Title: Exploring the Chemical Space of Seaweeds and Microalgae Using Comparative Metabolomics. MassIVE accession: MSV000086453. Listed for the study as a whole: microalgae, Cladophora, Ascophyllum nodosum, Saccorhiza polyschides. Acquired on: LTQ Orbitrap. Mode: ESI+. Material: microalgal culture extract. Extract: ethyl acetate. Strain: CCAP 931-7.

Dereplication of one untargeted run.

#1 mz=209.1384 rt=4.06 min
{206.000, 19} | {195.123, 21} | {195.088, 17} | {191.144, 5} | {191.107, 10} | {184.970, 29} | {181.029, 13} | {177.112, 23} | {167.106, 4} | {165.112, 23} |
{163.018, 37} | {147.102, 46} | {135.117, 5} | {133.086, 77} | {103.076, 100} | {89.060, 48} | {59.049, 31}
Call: Main product ions: 165.112 C7H17O4+, 147.102 C7H15O3+, 133.086 C6H13O3+, 103.076 C5H11O2+, 89.060 C4H9O2+, 59.049 C3H7O+. Likely formula C9H20O5 ([M+H]+, ion C9H21O5+). Likely class: Organooxygen compounds. Estimated probability 0.99.
Candidates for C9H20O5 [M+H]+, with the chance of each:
0.47 COCCOCCOCCOCCO
0.53 not listed

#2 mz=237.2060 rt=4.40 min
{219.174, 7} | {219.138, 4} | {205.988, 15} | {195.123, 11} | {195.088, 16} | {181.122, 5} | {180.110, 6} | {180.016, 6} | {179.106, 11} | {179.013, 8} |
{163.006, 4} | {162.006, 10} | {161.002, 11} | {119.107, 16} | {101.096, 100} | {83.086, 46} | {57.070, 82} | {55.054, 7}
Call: Composition C12H29O4+; not identified further. Likely class: Organooxygen compounds. Estimated probability 0.97.

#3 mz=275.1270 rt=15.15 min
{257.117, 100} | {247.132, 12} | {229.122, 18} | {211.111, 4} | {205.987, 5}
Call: Composition C16H19O4+; not identified further. Estimated probability 1.00.

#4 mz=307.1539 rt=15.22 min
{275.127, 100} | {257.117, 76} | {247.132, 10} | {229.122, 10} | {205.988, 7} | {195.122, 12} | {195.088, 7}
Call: Fragments: 275.127 C16H19O4+, 257.117 C16H17O3+, 229.122 C15H17O2+. Likely formula C17H22O5 ([M+H]+, ion C17H23O5+). Estimated probability 0.92.
Candidates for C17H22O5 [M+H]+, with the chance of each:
0.16 CCCc1c(O)ccc2c1OC(C)(CCC(=O)OC)CC2=O
0.84 not listed

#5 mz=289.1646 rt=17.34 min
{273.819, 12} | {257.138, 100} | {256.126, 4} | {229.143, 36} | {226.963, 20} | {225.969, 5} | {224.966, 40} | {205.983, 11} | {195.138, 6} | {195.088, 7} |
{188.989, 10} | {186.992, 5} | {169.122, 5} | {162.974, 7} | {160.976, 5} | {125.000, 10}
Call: Peaks explained: 257.138 C13H21O5+, 229.143 C12H21O4+, 195.138 C12H19O2+. Likely formula C14H24O6 ([M+H]+, ion C14H25O6+). Estimated probability 0.93.

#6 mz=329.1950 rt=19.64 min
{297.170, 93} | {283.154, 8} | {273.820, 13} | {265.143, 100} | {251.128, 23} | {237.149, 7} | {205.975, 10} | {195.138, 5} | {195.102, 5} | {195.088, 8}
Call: Likely formula C17H28O6 ([M+H]+, ion C17H29O6+). Estimated probability 0.95.

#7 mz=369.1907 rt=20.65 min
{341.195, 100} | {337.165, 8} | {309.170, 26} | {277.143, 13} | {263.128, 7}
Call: Peaks explained: 341.195 C18H29O6+, 337.165 C18H25O6+, 309.170 C17H25O5+, 277.143 C16H21O4+. Ion formula probably C19H29O7+. Estimated probability 0.81.

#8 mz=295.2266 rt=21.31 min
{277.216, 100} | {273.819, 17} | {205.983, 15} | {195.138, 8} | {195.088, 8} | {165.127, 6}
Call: Likely formula C18H30O3 ([M+H]+, ion C18H31O3+). Estimated probability 0.98.
